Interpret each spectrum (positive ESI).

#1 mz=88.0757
53.0391 (3), 55.0548 (17), 61.0289 (20), 70.0655 (100, C4H8N+), 71.0494 (14, C4H7O+), 71.0688 (5), 72.0811 (54), 88.0758 (87, C4H10NO+ precursor)
-> Likely formula C4H9NO ([M+H]+, ion C4H10NO+). (p = 0.94). Retention 2.1 min.
Candidates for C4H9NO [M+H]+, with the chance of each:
Isobutyramide, CC(C)C(N)=O: 0.39
3-aminobutan-2-one, CC(=O)C(C)N: 0.05
not listed: 0.56

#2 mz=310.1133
60.0449 (35, C2H6NO+), 84.0445 (8, C4H6NO+), 85.0285 (5, C4H5O2+), 89.0599 (6), 103.0391 (21, C4H7O3+), 112.0394 (23, C5H6NO2+), 120.0447 (6, C7H6NO+), 121.0287 (92, C7H5O2+), 122.0322 (8), 123.0444 (8, C7H7O2+), 126.0554 (17, C6H8NO2+), 130.0503 (18, C5H8NO3+), 136.0398 (22, C7H6NO2+), 150.0553 (16, C8H8NO2+), 151.0394 (29, C8H7O3+), 154.0502 (19, C7H8NO3+), 155.0342 (6, C7H7O4+), 166.0501 (25, C8H8NO3+), 167.0340 (70, C8H7O4+), 168.0381 (5), 168.0657 (6, C8H10NO3+), 170.0815 (8, C8H12NO3+), 172.0605 (21, C7H10NO4+), 178.0499 (7, C9H8NO3+), 179.0342 (21, C9H7O4+), 196.0611 (23, C9H10NO4+), 197.0453 (51, C9H9O5+), 214.0717 (17, C9H12NO5+), 215.0553 (9, C9H11O6+), 226.0702 (5), 232.0815 (16, C9H14NO6+), 250.0925 (7, C9H16NO7+), 256.0816 (8, C11H14NO6+), 274.0922 (100, C11H16NO7+), 275.0961 (9), 292.1025 (23, C11H18NO8+)
-> [M+H]+ of N-acetylneuraminate (C11H19NO9); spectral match. C1(N=C(C)O)C(O)CC(O)(C(=O)O)OC1C(O)C(O)CO The spectrum does not separate it from Aceneuramic acid (CC(=O)NC(C(O)CC(=O)C(=O)O)C(O)C(O)C(O)CO). Retention 2.2 min.

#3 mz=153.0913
55.0184 (8, C3H3O+), 65.0390 (9, C5H5+), 67.0546 (10, C5H7+), 70.9421 (7), 71.9521 (65), 72.9374 (25), 79.0545 (32, C6H7+), 83.0493 (6, C5H7O+), 83.0858 (23, C6H11+), 89.0021 (25), 90.9477 (7), 93.0700 (75, C7H9+), 95.0492 (56, C6H7O+), 95.0606 (8), 95.0856 (8, C7H11+), 98.0074 (10), 100.0139 (8), 107.0857 (84, C8H11+), 108.0809 (9), 111.0443 (100, C6H7O2+), 111.0807 (52, C7H11O+), 111.9687 (21), 112.0218 (8), 112.0395 (9), 112.0760 (7), 113.9639 (61), 125.0601 (67, C7H9O2+), 125.0965 (22, C8H13O+), 126.0919 (8), 130.0172 (27), 131.9747 (24), 135.0809 (89, C9H11O+), 136.0398 (6), 136.0762 (7), 136.0840 (7), 153.0913 (83, C9H13O2+ precursor)
-> Ion formula C9H13O2+; adduct and structure open. (p = 0.99). Retention 2.2 min.

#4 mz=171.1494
55.0548 (10, C4H7+), 67.0546 (35, C5H7+), 71.0495 (10, C4H7O+), 72.0447 (41, C3H6NO+), 81.0701 (6, C6H9+), 83.0857 (22, C6H11+), 84.0446 (9, C4H6NO+), 84.9598 (9), 88.9527 (56), 89.0710 (70, C3H9N2O+), 89.9400 (8), 93.0700 (12, C7H9+), 95.0855 (10, C7H11+), 97.0649 (8, C6H9O+), 106.9633 (13), 107.0857 (12, C8H11+), 107.9506 (6), 109.1015 (72, C8H13+), 111.0443 (31), 111.0807 (13, C7H11O+), 124.9741 (6), 125.0963 (11, C8H13O+), 125.9613 (12), 126.0918 (6, C7H12NO+), 130.0083 (8), 130.0871 (8), 130.9669 (27), 131.9303 (6), 147.9696 (7), 148.0191 (13), 148.9773 (62), 149.9407 (8), 150.0142 (9), 153.0913 (10), 155.1067 (7), 171.1494 (100, C9H19N2O+ precursor)
-> Ion formula C9H19N2O+; adduct and structure open. (p = 0.96). Retention 2.2 min.
Candidates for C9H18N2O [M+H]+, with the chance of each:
3-Cyclohexyl-1,1-dimethylurea, CN(C)C(=O)NC1CCCCC1: 0.37
not listed: 0.63

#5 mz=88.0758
53.0392 (4, C4H5+), 55.0548 (15), 61.0289 (19), 70.0655 (100, C4H8N+), 71.0495 (14, C4H7O+), 71.0688 (4), 72.0811 (45), 88.0758 (83, C4H10NO+ precursor)
-> Likely formula C4H9NO ([M+H]+, ion C4H10NO+). (p = 0.94). Retention 2.3 min.
Candidates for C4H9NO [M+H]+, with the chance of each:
Isobutyramide, CC(C)C(N)=O: 0.39
3-aminobutan-2-one, CC(=O)C(C)N: 0.05
not listed: 0.56

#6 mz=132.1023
56.9653 (5), 60.0448 (5, C2H6NO+), 69.0702 (3), 72.0811 (5, C4H10N+), 73.0287 (7, C3H5O2+), 77.0130 (4), 79.0181 (6), 86.0965 (100, C5H12N+), 87.0998 (5), 88.0043 (15), 88.0234 (29), 89.0022 (7), 90.0551 (3), 97.0097 (11), 97.0285 (12), 98.0074 (6), 105.0701 (6), 115.9644 (6), 117.9599 (4), 132.1024 (9, C6H14NO2+ precursor)
-> Likely formula C6H13NO2 ([M+H]+, ion C6H14NO2+). Likely class: Carboxylic acids and derivatives. (p = 0.95). Retention 2.3 min.
Candidates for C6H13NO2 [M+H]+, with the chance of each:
Leucine, CC(C)CC(N)C(=O)O: 0.48
Isoleucine, CCC(C)C(N)C(=O)O: 0.08
Norleucine, CCCCC(N)C(=O)O: 0.03
not listed: 0.41

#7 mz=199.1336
55.9349 (7), 70.9582 (4), 71.0494 (14, C4H7O+), 72.9375 (4), 74.0967 (36), 79.0545 (5, C6H7+), 81.0700 (8, C6H9+), 88.9685 (10), 91.0542 (4, C7H7+), 93.0699 (10, C7H9+), 95.0856 (4, C7H11+), 97.0650 (4), 99.0441 (100, C5H7O2+), 100.0475 (4), 100.0758 (11), 106.9922 (8), 111.0806 (4), 119.0859 (7, C9H11+), 121.1015 (19, C9H13+), 123.0807 (10, C8H11O+), 125.0028 (17), 125.9614 (5), 128.9511 (41), 135.1174 (7, C10H15+), 135.9459 (12), 139.0759 (10, C8H11O2+), 139.1124 (7, C9H15O+), 145.1017 (6, C11H13+), 146.9617 (26), 153.9560 (7), 158.0031 (10), 158.9613 (13), 163.1118 (20, C11H15O+), 176.0139 (7), 176.9724 (6), 181.1226 (7, C11H17O2+)
-> Ion formula C11H19O3+; adduct and structure open. Another ion of the same compound would help confirm this. (p = 0.90). Retention 2.4 min.

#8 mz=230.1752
105.0701 (100, C8H9+), 127.0731 (5), 139.0731 (24), 186.1284 (4)
-> Ion formula C12H24NO3+; adduct and structure open. (p = 0.99). Retention 2.4 min.

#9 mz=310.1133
59.0496 (8), 60.0448 (25, C2H6NO+), 68.0499 (8, C4H6N+), 84.0445 (10, C4H6NO+), 85.0286 (7, C4H5O2+), 96.0445 (7), 103.0391 (18, C4H7O3+), 112.0395 (23, C5H6NO2+), 120.0447 (6, C7H6NO+), 121.0287 (99, C7H5O2+), 122.0321 (6), 123.0442 (9, C7H7O2+), 126.0554 (8, C6H8NO2+), 130.0503 (27, C5H8NO3+), 136.0396 (6, C7H6NO2+), 150.0551 (6, C8H8NO2+), 151.0392 (20, C8H7O3+), 154.0502 (8, C7H8NO3+), 166.0504 (16, C8H8NO3+), 167.0341 (75, C8H7O4+), 168.0654 (5, C8H10NO3+), 172.0606 (27, C7H10NO4+), 178.0504 (8, C9H8NO3+), 179.0344 (38, C9H7O4+), 184.0613 (6, C8H10NO4+), 196.0615 (32, C9H10NO4+), 197.0450 (63, C9H9O5+), 214.0715 (23, C9H12NO5+), 215.0552 (8, C9H11O6+), 232.0823 (27, C9H14NO6+), 250.0924 (7, C9H16NO7+), 256.0811 (9, C11H14NO6+), 269.0896 (6), 274.0923 (100, C11H16NO7+), 275.0950 (17), 292.1024 (9, C11H18NO8+)
-> Level 2: N-acetylneuraminate | C11H19NO9 | [M+H]+ | CC(O)=NC1C(O)CC(O)(C(=O)O)OC1C(O)C(O)CO Could also be Aceneuramic acid (CC(=O)NC(C(O)CC(=O)C(=O)O)C(O)C(O)C(O)CO). Retention 2.5 min.

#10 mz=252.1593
80.9480 (2), 101.0599 (58, C5H9O2+), 102.0633 (3), 206.1544 (45, C13H20NO+), 207.1578 (5), 217.1223 (2), 234.1489 (50, C14H20NO2+), 235.1528 (8), 252.1595 (100, C14H22NO3+ precursor)
-> Likely formula C14H21NO3 ([M+H]+, ion C14H22NO3+). (p = 0.71). Retention 2.5 min.

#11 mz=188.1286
86.0965 (100, C5H12N+), 87.0999 (4), 88.9527 (5), 100.1121 (4, C6H14N+), 102.0550 (4), 128.1074 (48, C7H14NO+), 146.0604 (4), 146.1179 (28, C7H16NO2+), 156.1021 (5, C8H14NO2+)
-> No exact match. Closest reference: N-acetyl-l-leucine, CC(=O)NC(CC(C)C)C(=O)O ([M+H]+ 174.1125), shifted by +14.0157 (+CH2). (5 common, 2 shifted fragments) Ion C9H18NO3+, neutral C9H17NO3. Reads as one more CH2 (methylated form or homolog). The link is tentative. Retention 2.6 min.

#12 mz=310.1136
60.0448 (29, C2H6NO+), 80.9481 (15), 81.0702 (8), 103.0392 (8, C4H7O3+), 112.0394 (24, C5H6NO2+), 121.0287 (99, C7H5O2+), 122.0321 (9), 123.0445 (7, C7H7O2+), 126.0554 (7, C6H8NO2+), 130.0502 (30, C5H8NO3+), 134.0604 (9, C8H8NO+), 136.0399 (8, C7H6NO2+), 150.0552 (9, C8H8NO2+), 151.0392 (24, C8H7O3+), 152.0707 (6, C8H10NO2+), 154.0501 (25, C7H8NO3+), 166.0502 (20, C8H8NO3+), 167.0340 (88, C8H7O4+), 170.0811 (5, C8H12NO3+), 172.0607 (18, C7H10NO4+), 178.0504 (9, C9H8NO3+), 179.0342 (22, C9H7O4+), 184.0608 (8, C8H10NO4+), 191.0840 (6), 196.0613 (23, C9H10NO4+), 197.0452 (50, C9H9O5+), 214.0713 (7, C9H12NO5+), 215.0554 (10, C9H11O6+), 232.0817 (26, C9H14NO6+), 245.0697 (8), 250.0928 (7, C9H16NO7+), 256.0816 (16, C11H14NO6+), 260.1651 (6), 274.0922 (100, C11H16NO7+), 275.0951 (8), 292.1027 (16, C11H18NO8+)
-> C11H19NO9, seen as [M+H]+. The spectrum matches N-acetylneuraminate, CC(O)=NC1C(O)CC(O)(C(=O)O)OC1C(O)C(O)CO (MSI level 2). The spectrum does not separate it from Aceneuramic acid (CC(=O)NC(C(O)CC(=O)C(=O)O)C(O)C(O)C(O)CO). Retention 2.7 min.

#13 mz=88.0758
53.0391 (5, C4H5+), 55.0547 (9), 61.0288 (15), 70.0654 (100, C4H8N+), 71.0494 (19, C4H7O+), 71.0687 (4), 72.0811 (30), 88.0758 (81, C4H10NO+ precursor)
-> Likely formula C4H9NO ([M+H]+, ion C4H10NO+). (p = 0.94). Retention 2.7 min.
Candidates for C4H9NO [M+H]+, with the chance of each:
Isobutyramide, CC(C)C(N)=O: 0.38
3-aminobutan-2-one, CC(=O)C(C)N: 0.05
not listed: 0.57

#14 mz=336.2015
67.0546 (35, C5H7+), 69.0339 (57, C4H5O+), 69.0702 (4), 71.0496 (5, C4H7O+), 80.9481 (21), 81.0337 (18, C5H5O+), 83.0493 (20, C5H7O+), 83.0857 (6, C6H11+), 85.0286 (16, C4H5O2+), 87.0441 (4), 91.0543 (4), 99.0441 (9, C5H7O2+), 109.0287 (8, C6H5O2+), 109.1014 (100, C8H13+), 110.1046 (4), 111.0443 (37, C6H7O2+), 111.0807 (7, C7H11O+), 119.0859 (8, C9H11+), 121.1016 (4, C9H13+), 127.0394 (9, C6H7O3+), 129.0550 (57, C6H9O3+), 137.0967 (6, C9H13O+), 155.1069 (30, C9H15O2+), 157.1221 (5, C9H17O2+), 172.0976 (4), 173.1176 (75, C9H17O3+), 174.1206 (7), 189.0081 (4), 232.9284 (5), 247.0516 (4), 265.1434 (4, C15H21O4+), 283.1543 (21, C15H23O5+), 301.1646 (63, C15H25O6+), 302.1679 (19), 304.9952 (4), 318.2057 (5)
-> Likely formula C15H26O7 ([M+NH4]+, ion C15H30NO7+). (p = 0.99). Retention 2.8 min.

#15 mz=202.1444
55.0548 (7, C4H7+), 67.0546 (5, C5H7+), 79.0544 (6, C6H7+), 81.0701 (5, C6H9+), 83.0857 (13, C6H11+), 84.9598 (4), 86.0965 (4), 93.0700 (5, C7H9+), 97.1013 (40, C7H13+), 98.1047 (5), 107.0857 (29, C8H11+), 124.1125 (10, C8H14N+), 125.0965 (54, C8H13O+), 126.0998 (5), 135.0809 (22, C9H11O+), 142.1231 (14, C8H16NO+), 152.1073 (9, C9H14NO+), 153.0913 (20, C9H13O2+), 162.0073 (5), 170.1178 (100, C9H16NO2+), 171.1018 (4), 171.1211 (11)
-> Likely formula C10H19NO3 ([M+H]+, ion C10H20NO3+). (p = 0.98). Retention 2.8 min.
Candidates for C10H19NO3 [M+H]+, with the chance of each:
methyl 9-amino-9-oxononanoate, COC(=O)CCCCCCCC(N)=O: 0.42
10-amino-10-oxodecanoic acid, NC(=O)CCCCCCCCC(=O)O: 0.03
8-amino-3,6-dimethyl-8-oxooctanoic acid, CC(CCC(C)CC(=O)O)CC(N)=O: 0.03
not listed: 0.52

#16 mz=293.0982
74.0603 (3, C3H8NO+), 86.0601 (6, C4H8NO+), 88.0394 (6, C3H6NO2+), 114.0553 (7, C5H8NO2+), 132.0660 (67, C5H10NO3+), 133.0691 (4), 160.0606 (100, C6H10NO4+ (piece *CCN(CC(=O)O)CC(=O)O)), 161.0639 (6), 293.0983 (11, C10H17N2O8+ precursor)
-> [M+H]+ of EDTA (C10H16N2O8); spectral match. OC(=O)CN(CCN(CC(=O)O)CC(=O)O)CC(=O)O. Retention 2.8 min.

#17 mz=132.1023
56.9653 (3), 69.0702 (6, C5H9+), 72.0811 (8, C4H10N+), 73.0287 (8, C3H5O2+), 86.0965 (100, C5H12N+), 87.0998 (6), 88.0043 (19), 88.0234 (20), 89.0020 (10), 91.0543 (4), 97.0097 (17), 97.0286 (6), 98.0073 (9), 105.0701 (25), 115.9644 (7), 117.9598 (4), 132.1024 (10, C6H14NO2+ precursor)
-> Likely formula C6H13NO2 ([M+H]+, ion C6H14NO2+). (p = 0.95). Retention 2.8 min.
Candidates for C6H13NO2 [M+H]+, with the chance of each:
Leucine, CC(C)CC(N)C(=O)O: 0.10
Isoleucine, CCC(C)C(N)C(=O)O: 0.06
Norleucine, CCCCC(N)C(=O)O: 0.04
not listed: 0.80

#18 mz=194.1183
58.0656 (17, C3H8N+), 67.0545 (2), 71.0495 (4, C4H7O+), 71.9521 (4), 79.0544 (2, C6H7+), 81.0701 (3, C6H9+), 85.0649 (2), 91.0542 (2), 93.0700 (5, C7H9+), 95.0492 (7, C6H7O+), 95.0856 (6, C7H11+), 97.0649 (3, C6H9O+), 99.0441 (6, C5H7O2+), 107.0493 (3, C7H7O+), 107.0858 (3, C8H11+), 109.0651 (3, C7H9O+), 112.9786 (2), 113.9640 (3), 119.0859 (5, C9H11+), 121.0652 (3, C8H9O+), 123.0807 (4, C8H11O+), 130.9894 (3), 131.0860 (2), 131.9746 (2), 133.1017 (4, C10H13+), 135.0445 (50, C8H7O2+), 135.0810 (2), 135.1172 (16, C10H15+), 136.0479 (4), 137.0965 (7, C9H13O+), 149.1326 (3), 149.9616 (2), 159.1169 (4), 177.1278 (10), 194.1183 (100, C11H16NO2+ precursor)
-> Ion formula C11H16NO2+; adduct and structure open. (p = 1.00). Retention 2.9 min.
Candidates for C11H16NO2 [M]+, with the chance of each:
(4-carboxyphenyl)methyl-trimethylazanium, C[N+](C)(C)Cc1ccc(C(=O)O)cc1: 0.30
not listed: 0.70

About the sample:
Organism or sample type: Mus musculus
Mass spectrometer: Q Exactive
Study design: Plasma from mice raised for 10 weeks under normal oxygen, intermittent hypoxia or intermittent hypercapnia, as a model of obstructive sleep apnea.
Material: blood plasma
Time: 10 weeks
Project: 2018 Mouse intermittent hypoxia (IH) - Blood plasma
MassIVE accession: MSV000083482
